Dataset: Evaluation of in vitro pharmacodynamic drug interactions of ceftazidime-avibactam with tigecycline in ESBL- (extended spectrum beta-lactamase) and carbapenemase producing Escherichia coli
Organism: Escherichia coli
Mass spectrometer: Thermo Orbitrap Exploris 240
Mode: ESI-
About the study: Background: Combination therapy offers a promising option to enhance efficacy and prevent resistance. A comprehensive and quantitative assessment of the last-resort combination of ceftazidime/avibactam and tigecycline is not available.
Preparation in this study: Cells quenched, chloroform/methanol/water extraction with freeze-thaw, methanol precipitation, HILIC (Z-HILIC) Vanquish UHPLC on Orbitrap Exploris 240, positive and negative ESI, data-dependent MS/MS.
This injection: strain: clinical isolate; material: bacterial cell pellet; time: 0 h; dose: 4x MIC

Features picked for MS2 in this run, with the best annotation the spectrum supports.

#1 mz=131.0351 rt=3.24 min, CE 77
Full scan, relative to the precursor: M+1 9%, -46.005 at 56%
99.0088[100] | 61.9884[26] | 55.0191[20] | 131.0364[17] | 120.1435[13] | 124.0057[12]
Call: The ion is C5H7O4-.
Assigned peaks: 55.0191 = C3H3O- (loss of C2H4O3); 99.0088 = C4H3O3- (loss of CH4O); 131.0364 = C5H7O4- precursor

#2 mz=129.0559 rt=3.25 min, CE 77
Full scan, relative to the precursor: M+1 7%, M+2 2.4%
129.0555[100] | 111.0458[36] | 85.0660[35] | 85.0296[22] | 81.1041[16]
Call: C6H9O3-; most likely C6H10O3 as [M-H]-. No structure assigned.
Structure candidates for C6H10O3 [M-H]-, most likely first: 3-hydroxy-1-methylcyclobutane-1-carboxylic acid, CC1(C(=O)O)CC(O)C1 28%; 2-(2,3-dimethyloxiran-2-yl)acetic acid, CC1OC1(C)CC(=O)O (in silico) 3%; something else 69%
Assigned peaks: 85.0296 = C4H5O2- (loss of C2H4O); 85.0660 = C5H9O- (loss of CO2); 111.0458 = C6H7O2- (loss of H2O); 129.0555 = C6H9O3- precursor

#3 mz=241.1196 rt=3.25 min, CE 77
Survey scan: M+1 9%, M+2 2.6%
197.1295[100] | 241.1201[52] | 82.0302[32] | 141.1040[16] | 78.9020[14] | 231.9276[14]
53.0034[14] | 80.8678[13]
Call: C11H17N2O4-; most likely C11H18N2O4 as [M-H]-. No structure assigned.
Structure candidates for C11H18N2O4 [M-H]-, most likely first: Pyroglutamylleucine, CC(C)CC(NC(=O)C1CCC(=O)N1)C(=O)O 25%; PyroglutamylIsoleucine, CCC(C)C(NC(=O)C1CCC(=O)N1)C(=O)O 8%; something else 67%
Assigned peaks: 53.0034 = C3HO-; 82.0302 = C4H4NO-; 141.1040 = C7H13N2O-; 197.1295 = C10H17N2O2- (loss of CO2); 241.1201 = C11H17N2O4- precursor

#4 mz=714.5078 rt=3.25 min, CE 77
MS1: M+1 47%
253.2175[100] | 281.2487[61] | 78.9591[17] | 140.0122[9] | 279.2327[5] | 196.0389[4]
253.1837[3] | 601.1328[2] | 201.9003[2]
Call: [M-H]- of PE 16:1_18:1, C39H74NO8P (rule-based lipid annotation).
Assigned peaks: 78.9591 = O3P-; 140.0122 = C2H7NO4P-; 253.2175 = C16H29O2-; 279.2327 = C18H31O2-; 281.2487 = C18H33O2-

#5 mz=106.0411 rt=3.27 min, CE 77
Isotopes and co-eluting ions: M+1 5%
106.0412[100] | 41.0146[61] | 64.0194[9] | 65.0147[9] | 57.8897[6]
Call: C5H4N3-; most likely C5H5N3 as [M-H]-. No structure assigned.
Structure candidates for C5H5N3 [M-H]-, most likely first: 5-ethynyl-1H-imidazol-2-amine, C#Cc1cnc(N)[nH]1 11%; CC(CC#N)=NC#N (in silico) 4%; something else 85%
Assigned peaks: 64.0194 = C4H2N- (loss of CH2N2); 65.0147 = C3HN2- (loss of C2H3N); 106.0412 = C5H4N3- precursor

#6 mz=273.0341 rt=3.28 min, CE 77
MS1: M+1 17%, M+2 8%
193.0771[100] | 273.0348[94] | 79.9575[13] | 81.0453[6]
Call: [M-H]- of C13H10N2O3S: Ensulizole, O=S(=O)(O)c1ccc2nc(-c3ccccc3)[nH]c2c1. Class: Benzimidazoles.
Structure candidates for C13H10N2O3S [M-H]-, most likely first: Ensulizole, O=S(=O)(O)c1ccc2nc(-c3ccccc3)[nH]c2c1 95%; something else 5%
Assigned peaks: 193.0771 = C13H9N2- (loss of SO3); 273.0348 = C13H9N2O3S- precursor

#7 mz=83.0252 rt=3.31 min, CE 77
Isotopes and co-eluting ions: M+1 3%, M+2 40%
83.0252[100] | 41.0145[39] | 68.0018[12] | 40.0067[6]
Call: C3H3N2O-; most likely C3H4N2O as [M-H]-. No structure assigned.
Structure candidates for C3H4N2O [M-H]-, most likely first: N-cyanoacetamide, CC(=O)NC#N 43%; something else 57%
Assigned peaks: 68.0018 = C2N2O-•; 83.0252 = C3H3N2O- precursor

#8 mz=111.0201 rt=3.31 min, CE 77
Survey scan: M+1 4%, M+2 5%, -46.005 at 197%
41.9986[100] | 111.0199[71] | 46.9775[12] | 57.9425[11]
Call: The ion is C4H3N2O2-.
Assigned peaks: 41.9986 = CNO- (loss of C3H3NO); 111.0199 = C4H3N2O2- precursor

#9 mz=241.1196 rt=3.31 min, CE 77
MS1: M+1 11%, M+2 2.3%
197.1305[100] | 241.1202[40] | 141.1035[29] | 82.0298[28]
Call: C11H17N2O4-; most likely C11H18N2O4 as [M-H]-. No structure assigned. Class: Carboxylic acids and derivatives.
Structure candidates for C11H18N2O4 [M-H]-, most likely first: Pyroglutamylleucine, CC(C)CC(NC(=O)C1CCC(=O)N1)C(=O)O 41%; PyroglutamylIsoleucine, CCC(C)C(NC(=O)C1CCC(=O)N1)C(=O)O 28%; 2-[(5-oxopyrrolidine-2-carbonyl)amino]hexanoic acid, CCCCC(NC(=O)C1CCC(=O)N1)C(=O)O 5%; something else 26%
Assigned peaks: 82.0298 = C4H4NO-; 141.1035 = C7H13N2O-; 197.1305 = C10H17N2O2- (loss of CO2); 241.1202 = C11H17N2O4- precursor

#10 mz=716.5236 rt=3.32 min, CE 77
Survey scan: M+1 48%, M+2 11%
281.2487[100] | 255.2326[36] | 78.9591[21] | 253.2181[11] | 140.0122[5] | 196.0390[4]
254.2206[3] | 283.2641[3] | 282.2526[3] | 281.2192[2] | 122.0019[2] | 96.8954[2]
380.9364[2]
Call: phosphatidylethanolamine; PE 16:0_18:1; C39H76NO8P; [M-H]-.
Assigned peaks: 78.9591 = O3P-; 140.0122 = C2H7NO4P-; 253.2181 = C16H29O2-; 255.2326 = C16H31O2-; 281.2487 = C18H33O2-

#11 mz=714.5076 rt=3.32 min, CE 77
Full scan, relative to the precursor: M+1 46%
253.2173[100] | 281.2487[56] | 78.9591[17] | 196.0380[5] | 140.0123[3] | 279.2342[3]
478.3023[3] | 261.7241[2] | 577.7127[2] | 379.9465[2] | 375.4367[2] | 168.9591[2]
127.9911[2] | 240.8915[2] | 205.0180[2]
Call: Head-group and chain ions give phosphatidylethanolamine: PE 16:1_18:1, C39H74NO8P, [M-H]-.
Assigned peaks: 78.9591 = O3P-; 196.0380 = C5H11NO5P-; 253.2173 = C16H29O2-; 281.2487 = C18H33O2-

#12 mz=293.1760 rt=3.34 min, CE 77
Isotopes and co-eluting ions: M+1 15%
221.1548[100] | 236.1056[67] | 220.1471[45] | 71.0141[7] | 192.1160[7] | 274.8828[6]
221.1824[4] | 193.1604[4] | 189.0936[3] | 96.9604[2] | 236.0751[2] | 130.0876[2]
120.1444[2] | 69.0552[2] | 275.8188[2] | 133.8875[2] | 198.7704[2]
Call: Unassigned.

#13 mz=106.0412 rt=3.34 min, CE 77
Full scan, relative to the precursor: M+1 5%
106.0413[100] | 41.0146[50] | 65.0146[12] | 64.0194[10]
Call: C5H4N3-; most likely C5H5N3 as [M-H]-. No structure assigned.
Structure candidates for C5H5N3 [M-H]-, most likely first: 5-ethynyl-1H-imidazol-2-amine, C#Cc1cnc(N)[nH]1 11%; CC(CC#N)=NC#N (in silico) 4%; something else 85%
Assigned peaks: 64.0194 = C4H2N- (loss of CH2N2); 65.0146 = C3HN2- (loss of C2H3N); 106.0413 = C5H4N3- precursor

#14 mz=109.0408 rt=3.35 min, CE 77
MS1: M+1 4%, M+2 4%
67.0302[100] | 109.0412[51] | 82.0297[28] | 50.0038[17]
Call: C5H5N2O-; most likely C5H6N2O as [M-H]-. No structure assigned.
Structure candidates for C5H6N2O [M-H]-, most likely first: N-[(Z)-2-cyanoethenyl]acetamide, CC(=O)NC=CC#N 36%; N-(1-cyanoethenyl)acetamide, C=C(C#N)NC(C)=O 12%; 1-Acetylimidazole, CC(=O)n1ccnc1 4%; something else 48%
Assigned peaks: 50.0038 = C3N- (loss of C2H5NO); 67.0302 = C3H3N2- (loss of C2H2O); 82.0297 = C4H4NO- (loss of HCN); 109.0412 = C5H5N2O- precursor

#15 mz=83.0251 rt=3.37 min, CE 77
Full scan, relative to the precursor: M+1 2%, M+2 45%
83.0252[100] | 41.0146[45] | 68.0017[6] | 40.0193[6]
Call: C3H3N2O-; most likely C3H4N2O as [M-H]-. No structure assigned.
Structure candidates for C3H4N2O [M-H]-, most likely first: N-cyanoacetamide, CC(=O)NC#N 43%; something else 57%
Assigned peaks: 40.0193 = C2H2N- (loss of HNCO); 68.0017 = C2N2O-•; 83.0252 = C3H3N2O- precursor

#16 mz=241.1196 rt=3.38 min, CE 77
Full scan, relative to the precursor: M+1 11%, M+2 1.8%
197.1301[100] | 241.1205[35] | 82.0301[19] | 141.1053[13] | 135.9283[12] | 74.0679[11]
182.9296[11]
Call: C11H17N2O4-; most likely C11H18N2O4 as [M-H]-. No structure assigned.
Structure candidates for C11H18N2O4 [M-H]-, most likely first: Pyroglutamylleucine, CC(C)CC(NC(=O)C1CCC(=O)N1)C(=O)O 41%; PyroglutamylIsoleucine, CCC(C)C(NC(=O)C1CCC(=O)N1)C(=O)O 28%; 2-[(5-oxopyrrolidine-2-carbonyl)amino]hexanoic acid, CCCCC(NC(=O)C1CCC(=O)N1)C(=O)O 5%; something else 26%
Assigned peaks: 82.0301 = C4H4NO-; 197.1301 = C10H17N2O2- (loss of CO2); 241.1205 = C11H17N2O4- precursor

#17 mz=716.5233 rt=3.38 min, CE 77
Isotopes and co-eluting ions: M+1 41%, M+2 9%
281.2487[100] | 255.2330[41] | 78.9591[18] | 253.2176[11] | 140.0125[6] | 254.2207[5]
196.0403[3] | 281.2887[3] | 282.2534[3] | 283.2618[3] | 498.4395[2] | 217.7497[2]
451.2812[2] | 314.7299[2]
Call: Lipid: PE 16:0_18:1 (C39H76NO8P, [M-H]-). Chain lengths come from the fragments; sn-positions and double-bond positions are open.
Assigned peaks: 78.9591 = O3P-; 140.0125 = C2H7NO4P-; 253.2176 = C16H29O2-; 255.2330 = C16H31O2-; 281.2487 = C18H33O2-

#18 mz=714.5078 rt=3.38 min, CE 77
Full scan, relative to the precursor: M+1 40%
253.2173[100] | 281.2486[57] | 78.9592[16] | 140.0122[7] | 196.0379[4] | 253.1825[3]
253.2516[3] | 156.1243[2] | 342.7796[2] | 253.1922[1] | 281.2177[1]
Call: phosphatidylethanolamine; PE 16:1_18:1; C39H74NO8P; [M-H]-.
Assigned peaks: 78.9592 = O3P-; 140.0122 = C2H7NO4P-; 253.2173 = C16H29O2-; 281.2486 = C18H33O2-

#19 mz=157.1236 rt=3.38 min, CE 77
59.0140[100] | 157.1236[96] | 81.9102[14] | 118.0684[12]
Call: C9H17O2-; most likely C9H18O2 as [M-H]-. No structure assigned.
Structure candidates for C9H18O2 [M-H]-, most likely first: Heptyl acetate, CCCCCCCOC(C)=O 28%; something else 72%
Assigned peaks: 59.0140 = C2H3O2- (loss of C7H14); 157.1236 = C9H17O2- precursor

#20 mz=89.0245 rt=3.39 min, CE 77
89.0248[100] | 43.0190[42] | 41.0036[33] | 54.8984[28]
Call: The ion is C3H5O3-.
Assigned peaks: 41.0036 = C2HO- (loss of CH4O2); 43.0190 = C2H3O- (loss of CH2O2); 89.0248 = C3H5O3- precursor
